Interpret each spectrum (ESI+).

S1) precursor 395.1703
above 20% of base peak:
157.101 [C12H13+]	171.117 [C13H15+]	183.117 [C14H15+]	201.091 [C13H13O2+]	215.107 [C14H15O2+]	229.123 [C15H17O2+]	239.107	243.101 [C15H15O3+]	243.138 [C16H19O2+]	257.117 [C16H17O3+]	271.133 [C17H19O3+]	285.113 [C17H17O4+]	285.148 [C18H21O3+]	289.144 [C17H21O4+]	299.128 [C18H19O4+ (loss of C2H8O4)]	299.164 [C19H23O3+ (loss of CH4O5)]	303.123 [C17H19O5+ (loss of C3H8O3)]	317.139 [C18H21O5+ (loss of C2H6O3)]	345.134 [C19H21O6+ (loss of CH6O2)]	363.145 [C19H23O7+ (loss of CH4O)]	377.156	395.172 [C20H27O8+ precursor]
Annotation?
C20H27O8+; most likely C20H26O8 as [M+H]+. No structure assigned. Elutes at 6.8 min.

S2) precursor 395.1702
above 20% of base peak:
197.096 [C14H13O+]	201.091 [C13H13O2+]	211.112 [C15H15O+]	215.108 [C14H15O2+]	229.122 [C15H17O2+]	239.107	243.139 [C16H19O2+]	257.118 [C16H17O3+]	271.133 [C17H19O3+]	275.128 [C16H19O4+]	285.113 [C17H17O4+]	289.144 [C17H21O4+]	299.128 [C18H19O4+ (loss of C2H8O4)]	299.164 [C19H23O3+ (loss of CH4O5)]	303.123 [C17H19O5+ (loss of C3H8O3)]	317.139 [C18H21O5+ (loss of C2H6O3)]	331.155 [C19H23O5+ (loss of CH2O2 + H2O)]	335.150 [C18H23O6+ (loss of C2H4O2)]	349.165 [C19H25O6+ (loss of CH2O2)]	363.147	377.160 [C20H25O7+ (loss of H2O)]	395.170 [C20H27O8+ precursor]
What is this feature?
C20H27O8+; most likely C20H26O8 as [M+H]+. No structure assigned. Elutes at 6.6 min.

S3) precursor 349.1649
above 20% of base peak:
157.101 [C12H13+]	183.117 [C14H15+]	185.097	197.133 [C15H17+]	199.112 [C14H15O+]	211.112 [C15H15O+]	215.107 [C14H15O2+]	222.121	225.129 [C16H17O+]	229.122 [C15H17O2+]	243.138 [C16H19O2+]	257.117 [C16H17O3+ (loss of C3H8O3)]	257.154 [C17H21O2+ (loss of C2H4O4)]	271.133 [C17H19O3+ (loss of C2H6O3)]	285.149 [C18H21O3+ (loss of CH2O2 + H2O)]	289.145 [C17H21O4+ (loss of C2H4O2)]	299.128 [C18H19O4+ (loss of CH6O2)]	303.160 [C18H23O4+ (loss of CH2O2)]	317.140	331.154 [C19H23O5+ (loss of H2O)]	331.192	349.165 [C19H25O6+ precursor]
What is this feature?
Ion formula C19H25O6+; adduct and structure open. Elutes at 6.7 min.

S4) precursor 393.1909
above 20% of base peak:
185.096 [C13H13O+]	199.112 [C14H15O+]	211.112 [C15H15O+]	215.107 [C14H15O2+]	227.107 [C15H15O2+]	241.122 [C16H17O2+]	255.101	255.139 [C17H19O2+]	269.154 [C18H21O2+]	273.113 [C16H17O4+]	283.133 [C18H19O3+]	287.128 [C17H19O4+]	297.149 [C19H21O3+ (loss of C2H8O4)]	301.144 [C18H21O4+ (loss of C3H8O3)]	315.123 [C18H19O5+ (loss of C3H10O2)]	315.160 [C19H23O4+ (loss of C2H6O3)]	329.176 [C20H25O4+ (loss of CH2O2 + H2O)]	343.155 [C20H23O5+ (loss of CH6O2)]	357.170 [C21H25O5+ (loss of 2 H2O)]	361.126	375.181 [C21H27O6+ (loss of H2O)]	393.193 [C21H29O7+ precursor]
Which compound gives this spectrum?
Ion formula C21H29O7+; adduct and structure open. Elutes at 6.7 min.

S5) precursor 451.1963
above 20% of base peak:
95.049 [C6H7O+]	109.065 [C7H9O+]	119.086 [C9H11+]	123.081 [C8H11O+]	189.091 [C12H13O2+]	199.112 [C14H15O+]	225.128 [C16H17O+]	227.107 [C15H15O2+]	229.123 [C15H17O2+]	267.140	285.113 [C17H17O4+]	285.149 [C18H21O3+]	295.133	309.149 [C20H21O3+]	313.144 [C19H21O4+]	341.139 [C20H21O5+]	345.170 [C20H25O5+]	355.154 [C21H23O5+ (loss of C2H8O4)]	359.149 [C20H23O6+ (loss of C3H8O3)]	373.165 [C21H25O6+ (loss of C2H6O3)]	401.159 [C22H25O7+ (loss of CH6O2)]	433.187 [C23H29O8+ (loss of H2O)]
Best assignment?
Ion formula C23H31O9+; adduct and structure open. Elutes at 6.8 min.

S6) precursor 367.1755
above 20% of base peak:
157.101 [C12H13+]	159.080 [C11H11O+]	159.117 [C12H15+]	173.096 [C12H13O+]	187.112 [C13H15O+]	201.092 [C13H13O2+]	215.107 [C14H15O2+]	229.087	229.122 [C15H17O2+]	243.138 [C16H19O2+]	247.097 [C14H15O4+]	247.133 [C15H19O3+]	257.117 [C16H17O3+]	271.133 [C17H19O3+ (loss of C2H8O4)]	275.128 [C16H19O4+ (loss of C3H8O3)]	289.107 [C16H17O5+ (loss of C3H10O2)]	289.144 [C17H21O4+ (loss of C2H6O3)]	303.160 [C18H23O4+ (loss of CH2O2 + H2O)]	307.155 [C17H23O5+ (loss of C2H4O2)]	317.139 [C18H21O5+ (loss of CH6O2)]	349.166 [C19H25O6+ (loss of H2O)]	367.175 [C19H27O7+ precursor]
What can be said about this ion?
C19H27O7+; most likely C19H26O7 as [M+H]+. No structure assigned. Elutes at 6.5 min.

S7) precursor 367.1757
above 20% of base peak:
173.096 [C12H13O+]	187.112 [C13H15O+]	201.091 [C13H13O2+]	201.128 [C14H17O+]	211.113	215.107 [C14H15O2+]	229.086	229.123 [C15H17O2+]	243.102	243.138 [C16H19O2+]	247.097 [C14H15O4+]	257.117 [C16H17O3+]	261.112 [C15H17O4+]	271.133 [C17H19O3+ (loss of C2H8O4)]	275.128 [C16H19O4+ (loss of C3H8O3)]	289.108 [C16H17O5+ (loss of C3H10O2)]	289.144 [C17H21O4+ (loss of C2H6O3)]	303.159 [C18H23O4+ (loss of CH2O2 + H2O)]	317.139 [C18H21O5+ (loss of CH6O2)]	335.151	349.165 [C19H25O6+ (loss of H2O)]	367.176 [C19H27O7+ precursor]
Annotation?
C19H27O7+; most likely C19H26O7 as [M+H]+. No structure assigned. Elutes at 6.6 min.

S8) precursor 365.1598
above 20% of base peak:
145.101 [C11H13+]	157.101 [C12H13+]	171.117 [C13H15+]	185.097 [C13H13O+]	199.112 [C14H15O+]	213.127 [C15H17O+]	227.107 [C15H15O2+]	231.101 [C14H15O3+]	241.123 [C16H17O2+]	245.117 [C15H17O3+]	259.133 [C16H19O3+]	269.118 [C17H17O3+ (loss of C2H8O4)]	273.113 [C16H17O4+ (loss of C3H8O3)]	287.128 [C17H19O4+ (loss of C2H6O3)]	301.144 [C18H21O4+ (loss of CH2O2 + H2O)]	305.139 [C17H21O5+ (loss of C2H4O2)]	315.123 [C18H19O5+ (loss of CH6O2)]	319.154 [C18H23O5+ (loss of CH2O2)]	333.137	347.149 [C19H23O6+ (loss of H2O)]	347.187	365.159 [C19H25O7+ precursor]
What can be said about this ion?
C19H25O7+; most likely C19H24O7 as [M+H]+. No structure assigned. Elutes at 6.5 min.

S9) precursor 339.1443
above 20% of base peak:
145.101 [C11H13+]	159.081 [C11H11O+]	173.096 [C12H13O+]	177.091 [C11H13O2+]	187.112 [C13H15O+]	201.091 [C13H13O2+]	205.086 [C12H13O3+]	215.107 [C14H15O2+]	219.101 [C13H15O3+]	229.087 [C14H13O3+]	229.122 [C15H17O2+]	233.117 [C14H17O3+]	243.102 [C15H15O3+ (loss of C2H8O4)]	243.138 [C16H19O2+ (loss of CH4O5)]	247.095	261.112 [C15H17O4+ (loss of C2H6O3)]	279.124 [C15H19O5+ (loss of C2H4O2)]	289.108 [C16H17O5+ (loss of CH6O2)]	303.160	307.122	321.170	339.143 [C17H23O7+ precursor]
Best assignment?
C17H23O7+; most likely C17H22O7 as [M+H]+. No structure assigned. Elutes at 6.7 min.

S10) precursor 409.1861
above 20% of base peak:
157.101 [C12H13+]	201.090 [C13H13O2+]	211.112 [C15H15O+]	215.107 [C14H15O2+]	225.093	229.122 [C15H17O2+]	243.102 [C15H15O3+]	243.139 [C16H19O2+]	253.123	257.117 [C16H17O3+]	271.133 [C17H19O3+]	285.113	285.149 [C18H21O3+]	299.128 [C18H19O4+]	313.144 [C19H21O4+ (loss of C2H8O4)]	331.154 [C19H23O5+ (loss of C2H6O3)]	341.140 [C20H21O5+ (loss of CH8O3)]	345.170 [C20H25O5+ (loss of CH2O2 + H2O)]	359.151	377.163	391.175 [C21H27O7+ (loss of H2O)]	409.188 [C21H29O8+ precursor]
Which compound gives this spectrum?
C21H29O8+; most likely C21H28O8 as [M+H]+. No structure assigned. Elutes at 6.6 min.

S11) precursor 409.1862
above 20% of base peak:
159.080 [C11H11O+]	173.096 [C12H13O+]	211.113	215.107 [C14H15O2+]	225.127 [C16H17O+]	229.122 [C15H17O2+]	243.102 [C15H15O3+]	253.123	257.117 [C16H17O3+]	271.097	271.133 [C17H19O3+]	285.113	285.149 [C18H21O3+]	299.128 [C18H19O4+]	303.159 [C18H23O4+]	313.144 [C19H21O4+ (loss of C2H8O4)]	317.139 [C18H21O5+ (loss of C3H8O3)]	331.155 [C19H23O5+ (loss of C2H6O3)]	341.138 [C20H21O5+ (loss of CH8O3)]	359.150 [C20H23O6+ (loss of CH6O2)]	377.163	409.188 [C21H29O8+ precursor]
Identity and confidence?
C21H29O8+; most likely C21H28O8 as [M+H]+. No structure assigned. Elutes at 6.7 min.

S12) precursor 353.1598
above 20% of base peak:
119.086 [C9H11+]	145.101 [C11H13+]	159.081 [C11H11O+]	173.096 [C12H13O+]	187.112 [C13H15O+]	201.091 [C13H13O2+]	205.122 [C13H17O2+]	215.108 [C14H15O2+]	229.122 [C15H17O2+]	233.117 [C14H17O3+]	243.102 [C15H15O3+]	247.097 [C14H15O4+]	247.133 [C15H19O3+]	257.118 [C16H17O3+ (loss of C2H8O4)]	261.111 [C15H17O4+ (loss of C3H8O3)]	275.128 [C16H19O4+ (loss of C2H6O3)]	289.144 [C17H21O4+ (loss of CH2O2 + H2O)]	293.139 [C16H21O5+ (loss of C2H4O2)]	303.123 [C17H19O5+ (loss of CH6O2)]	321.133 [C17H21O6+ (loss of CH4O)]	335.149 [C18H23O6+ (loss of H2O)]	353.159 [C18H25O7+ precursor]
Best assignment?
C18H25O7+; most likely C18H24O7 as [M+H]+. No structure assigned. Elutes at 6.8 min.

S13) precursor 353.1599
above 20% of base peak:
145.101 [C11H13+]	159.117 [C12H15+]	173.096 [C12H13O+]	187.112 [C13H15O+]	191.107 [C12H15O2+]	201.091 [C13H13O2+]	215.107 [C14H15O2+]	229.122 [C15H17O2+]	233.118 [C14H17O3+]	235.091	243.101 [C15H15O3+]	247.133 [C15H19O3+]	257.117 [C16H17O3+ (loss of C2H8O4)]	261.113 [C15H17O4+ (loss of C3H8O3)]	275.127 [C16H19O4+ (loss of C2H6O3)]	289.144 [C17H21O4+ (loss of CH2O2 + H2O)]	293.139 [C16H21O5+ (loss of C2H4O2)]	303.123 [C17H19O5+ (loss of CH6O2)]	317.136	321.134 [C17H21O6+ (loss of CH4O)]	335.148 [C18H23O6+ (loss of H2O)]	353.158 [C18H25O7+ precursor]
Identity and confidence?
C18H25O7+; most likely C18H24O7 as [M+H]+. No structure assigned. Elutes at 6.6 min.

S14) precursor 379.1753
above 20% of base peak:
143.086 [C11H11+]	171.116 [C13H15+]	173.096 [C12H13O+]	185.096 [C13H13O+]	199.112 [C14H15O+]	213.092 [C14H13O2+]	213.128 [C15H17O+]	227.107 [C15H15O2+]	241.122 [C16H17O2+]	255.138 [C17H19O2+]	259.133 [C16H19O3+]	269.117 [C17H17O3+]	273.113 [C16H17O4+]	273.148 [C17H21O3+]	283.134 [C18H19O3+ (loss of C2H8O4)]	287.129 [C17H19O4+ (loss of C3H8O3)]	301.144 [C18H21O4+ (loss of C2H6O3)]	315.159 [C19H23O4+ (loss of CH2O2 + H2O)]	329.139 [C19H21O5+ (loss of CH6O2)]	343.154 [C20H23O5+ (loss of 2 H2O)]	361.165 [C20H25O6+ (loss of H2O)]	379.175 [C20H27O7+ precursor]
Identity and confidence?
Ion formula C20H27O7+; adduct and structure open. Elutes at 6.7 min.

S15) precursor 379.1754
above 20% of base peak:
157.101 [C12H13+]	159.117 [C12H15+]	171.117 [C13H15+]	185.096 [C13H13O+]	185.132 [C14H17+]	227.107 [C15H15O2+]	241.123 [C16H17O2+]	255.138 [C17H19O2+]	259.133 [C16H19O3+]	269.117 [C17H17O3+]	273.148 [C17H21O3+]	283.133 [C18H19O3+ (loss of C2H8O4)]	287.128 [C17H19O4+ (loss of C3H8O3)]	301.144 [C18H21O4+ (loss of C2H6O3)]	315.159 [C19H23O4+ (loss of CH2O2 + H2O)]	319.155 [C18H23O5+ (loss of C2H4O2)]	329.139 [C19H21O5+ (loss of CH6O2)]	333.171 [C19H25O5+ (loss of CH2O2)]	343.153 [C20H23O5+ (loss of 2 H2O)]	347.152	361.166 [C20H25O6+ (loss of H2O)]	379.176 [C20H27O7+ precursor]
What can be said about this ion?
Ion formula C20H27O7+; adduct and structure open. Elutes at 6.6 min.

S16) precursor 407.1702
above 20% of base peak:
157.102 [C12H13+]	173.096 [C12H13O+]	183.117 [C14H15+]	199.112 [C14H15O+]	200.896	223.113 [C16H15O+]	227.108	241.123 [C16H17O2+]	251.107	269.118 [C17H17O3+]	283.133 [C18H19O3+]	287.128 [C17H19O4+]	297.113 [C18H17O4+]	297.149 [C19H21O3+]	301.144 [C18H21O4+]	311.128 [C19H19O4+ (loss of C2H8O4)]	315.122 [C18H19O5+ (loss of C3H8O3)]	329.139 [C19H21O5+ (loss of C2H6O3)]	347.150 [C19H23O6+ (loss of C2H4O2)]	375.144 [C20H23O7+ (loss of CH4O)]	389.155	407.173 [C21H27O8+ precursor]
Identity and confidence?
C21H27O8+; most likely C21H26O8 as [M+H]+. No structure assigned. Elutes at 6.5 min.
Candidates for C21H26O8 [M+H]+, with the chance of each: Ailantinol A, COC(=O)C(C)C1CC(=O)OC2CC3C(C)=CC(=O)C(O)C3(C)C3C(=O)OCC213: 0.19; COC(=O)CC1C(C)C(=O)OC2CC3C(C)=CC(=O)C(O)C3(C)C3C(=O)OCC213: 0.06; something else: 0.75

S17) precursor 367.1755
above 20% of base peak:
119.086 [C9H11+]	157.101 [C12H13+]	173.096 [C12H13O+]	187.112 [C13H15O+]	201.091 [C13H13O2+]	201.128 [C14H17O+]	215.107 [C14H15O2+]	229.087	229.123 [C15H17O2+]	243.101	243.139 [C16H19O2+]	257.117 [C16H17O3+]	261.112 [C15H17O4+]	271.133 [C17H19O3+ (loss of C2H8O4)]	275.092	289.108 [C16H17O5+ (loss of C3H10O2)]	289.144 [C17H21O4+ (loss of C2H6O3)]	303.159 [C18H23O4+ (loss of CH2O2 + H2O)]	317.139 [C18H21O5+ (loss of CH6O2)]	335.150 [C18H23O6+ (loss of CH4O)]	349.164 [C19H25O6+ (loss of H2O)]	367.175 [C19H27O7+ precursor]
Which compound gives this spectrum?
C19H27O7+; most likely C19H26O7 as [M+H]+. No structure assigned. Elutes at 6.7 min.

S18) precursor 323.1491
above 20% of base peak:
119.085 [C9H11+]	157.101 [C12H13+]	159.117 [C12H15+]	161.096 [C11H13O+]	171.117 [C13H15+]	175.112 [C12H15O+]	185.096 [C13H13O+]	189.091 [C12H13O2+]	199.112 [C14H15O+]	203.107 [C13H15O2+]	217.122 [C14H17O2+]	231.102 [C14H15O3+ (loss of C3H8O3)]	245.117 [C15H17O3+ (loss of C2H6O3)]	249.112 [C14H17O4+ (loss of C3H6O2)]	259.134 [C16H19O3+ (loss of CH2O2 + H2O)]	263.128 [C15H19O4+ (loss of C2H4O2)]	273.113 [C16H17O4+ (loss of CH6O2)]	277.144 [C16H21O4+ (loss of CH2O2)]	291.130	305.138 [C17H21O5+ (loss of H2O)]	305.175	323.149 [C17H23O6+ precursor]
Best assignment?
C17H23O6+; most likely C17H22O6 as [M+H]+. No structure assigned. Elutes at 6.8 min.

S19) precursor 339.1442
above 20% of base peak:
119.085 [C9H11+]	145.101 [C11H13+]	159.081 [C11H11O+]	159.117 [C12H15+]	173.096 [C12H13O+]	187.075 [C12H11O2+]	187.112 [C13H15O+]	191.107 [C12H15O2+]	201.091 [C13H13O2+]	205.122 [C13H17O2+]	215.107 [C14H15O2+]	219.102 [C13H15O3+]	229.087 [C14H13O3+]	233.117 [C14H17O3+]	247.096 [C14H15O4+ (loss of C3H8O3)]	261.113 [C15H17O4+ (loss of C2H6O3)]	261.148 [C16H21O3+ (loss of CH2O4)]	279.123 [C15H19O5+ (loss of C2H4O2)]	289.108 [C16H17O5+ (loss of CH6O2)]	307.119	321.134 [C17H21O6+ (loss of H2O)]	339.142 [C17H23O7+ precursor]
What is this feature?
C17H23O7+; most likely C17H22O7 as [M+H]+. No structure assigned. Elutes at 6.5 min.

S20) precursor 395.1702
above 20% of base peak:
173.096 [C12H13O+]	211.113 [C15H15O+]	215.107 [C14H15O2+]	225.129	229.122 [C15H17O2+]	239.107	243.103 [C15H15O3+]	243.138 [C16H19O2+]	257.118 [C16H17O3+]	271.133 [C17H19O3+]	285.113 [C17H17O4+]	285.149 [C18H21O3+]	289.144 [C17H21O4+]	299.128 [C18H19O4+ (loss of C2H8O4)]	303.124 [C17H19O5+ (loss of C3H8O3)]	317.139 [C18H21O5+ (loss of C2H6O3)]	331.154 [C19H23O5+ (loss of CH2O2 + H2O)]	345.134 [C19H21O6+ (loss of CH6O2)]	349.165 [C19H25O6+ (loss of CH2O2)]	363.147	377.159 [C20H25O7+ (loss of H2O)]	395.170 [C20H27O8+ precursor]
What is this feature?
C20H27O8+; most likely C20H26O8 as [M+H]+. No structure assigned. Elutes at 6.5 min.

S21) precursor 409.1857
above 20% of base peak:
145.101 [C11H13+]	201.092 [C13H13O2+]	215.108 [C14H15O2+]	225.128 [C16H17O+]	229.122 [C15H17O2+]	239.108	243.103	253.122	257.117 [C16H17O3+]	267.139 [C18H19O2+]	271.133 [C17H19O3+]	285.112	285.149 [C18H21O3+]	299.128 [C18H19O4+]	303.160 [C18H23O4+]	313.144 [C19H21O4+ (loss of C2H8O4)]	331.154 [C19H23O5+ (loss of C2H6O3)]	345.171 [C20H25O5+ (loss of CH2O2 + H2O)]	349.164 [C19H25O6+ (loss of C2H4O2)]	359.149 [C20H23O6+ (loss of CH6O2)]	377.166	391.176 [C21H27O7+ (loss of H2O)]
Which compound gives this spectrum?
C21H29O8+; most likely C21H28O8 as [M+H]+. No structure assigned. Elutes at 6.8 min.

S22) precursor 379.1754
above 20% of base peak:
157.102 [C12H13+]	171.117 [C13H15+]	185.096 [C13H13O+]	199.112 [C14H15O+]	213.128 [C15H17O+]	227.107 [C15H15O2+]	241.122 [C16H17O2+]	245.118 [C15H17O3+]	255.138 [C17H19O2+]	259.134 [C16H19O3+]	269.117 [C17H17O3+]	273.115	273.148 [C17H21O3+]	283.133 [C18H19O3+ (loss of C2H8O4)]	287.129 [C17H19O4+ (loss of C3H8O3)]	301.144 [C18H21O4+ (loss of C2H6O3)]	315.160 [C19H23O4+ (loss of CH2O2 + H2O)]	319.154 [C18H23O5+ (loss of C2H4O2)]	329.139 [C19H21O5+ (loss of CH6O2)]	347.150 [C19H23O6+ (loss of CH4O)]	361.165 [C20H25O6+ (loss of H2O)]	379.176 [C20H27O7+ precursor]
What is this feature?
C20H27O7+; most likely C20H26O7 as [M+H]+. No structure assigned. Elutes at 6.9 min.

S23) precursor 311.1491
above 20% of base peak:
187.112 [C13H15O+]	191.107 [C12H15O2+]	205.122 [C13H17O2+]	215.107 [C14H15O2+ (loss of C2H8O4)]	233.117 [C14H17O3+ (loss of C2H6O3)]	265.144 [C15H21O4+ (loss of CH2O2)]	311.149 [C16H23O6+ precursor]
below 20%:
83.049 [C5H7O+]	97.065 [C6H9O+]	109.101 [C8H13+]	125.060 [C7H9O2+]	159.117 [C12H15+]	173.096 [C12H13O+]	177.091 [C11H13O2+]	177.127 [C12H17O+]	191.069	219.102 [C13H15O3+ (loss of C3H8O3)]	247.133 [C15H19O3+ (loss of CH2O2 + H2O)]	251.127 [C14H19O4+ (loss of C2H4O2)]	261.112 [C15H17O4+ (loss of CH6O2)]	279.124 [C15H19O5+ (loss of CH4O)]	293.138 [C16H21O5+ (loss of H2O)]
Best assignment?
C16H23O6+; most likely C16H22O6 as [M+H]+. No structure assigned. Elutes at 6.6 min.

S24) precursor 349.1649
above 20% of base peak:
157.101 [C12H13+]	171.117 [C13H15+]	173.096 [C12H13O+]	183.117 [C14H15+]	187.112 [C13H15O+]	201.091 [C13H13O2+]	211.113 [C15H15O+]	215.107 [C14H15O2+]	225.128 [C16H17O+]	229.087 [C14H13O3+]	229.122 [C15H17O2+]	243.102 [C15H15O3+]	243.138 [C16H19O2+]	257.117 [C16H17O3+ (loss of C3H8O3)]	271.133 [C17H19O3+ (loss of C2H6O3)]	285.149 [C18H21O3+ (loss of CH2O2 + H2O)]	289.144 [C17H21O4+ (loss of C2H4O2)]	303.159 [C18H23O4+ (loss of CH2O2)]	313.143 [C19H21O4+ (loss of 2 H2O)]	317.142	331.154 [C19H23O5+ (loss of H2O)]	349.166 [C19H25O6+ precursor]
Identity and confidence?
Ion formula C19H25O6+; adduct and structure open. Elutes at 6.6 min.

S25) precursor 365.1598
above 20% of base peak:
157.101 [C12H13+]	171.117 [C13H15+]	185.096 [C13H13O+]	199.112 [C14H15O+]	203.107 [C13H15O2+]	213.092 [C14H13O2+]	227.107 [C15H15O2+]	241.122 [C16H17O2+]	245.118 [C15H17O3+]	255.139 [C17H19O2+]	259.133 [C16H19O3+]	273.113 [C16H17O4+ (loss of C3H8O3)]	273.145	287.128 [C17H19O4+ (loss of C2H6O3)]	301.144 [C18H21O4+ (loss of CH2O2 + H2O)]	305.139 [C17H21O5+ (loss of C2H4O2)]	315.123 [C18H19O5+ (loss of CH6O2)]	319.154 [C18H23O5+ (loss of CH2O2)]	333.136	347.148 [C19H23O6+ (loss of H2O)]	347.188	365.160 [C19H25O7+ precursor]
Identity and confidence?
Ion formula C19H25O7+; adduct and structure open. Elutes at 6.7 min.

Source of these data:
Source given for the study: environmental samples
Acquired on: Q Exactive
Sample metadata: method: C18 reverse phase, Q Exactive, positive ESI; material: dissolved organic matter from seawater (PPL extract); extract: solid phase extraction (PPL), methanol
Title: Lab ETNP 2017 and 2018
Tags: DOM, marine metabolomes
Accession: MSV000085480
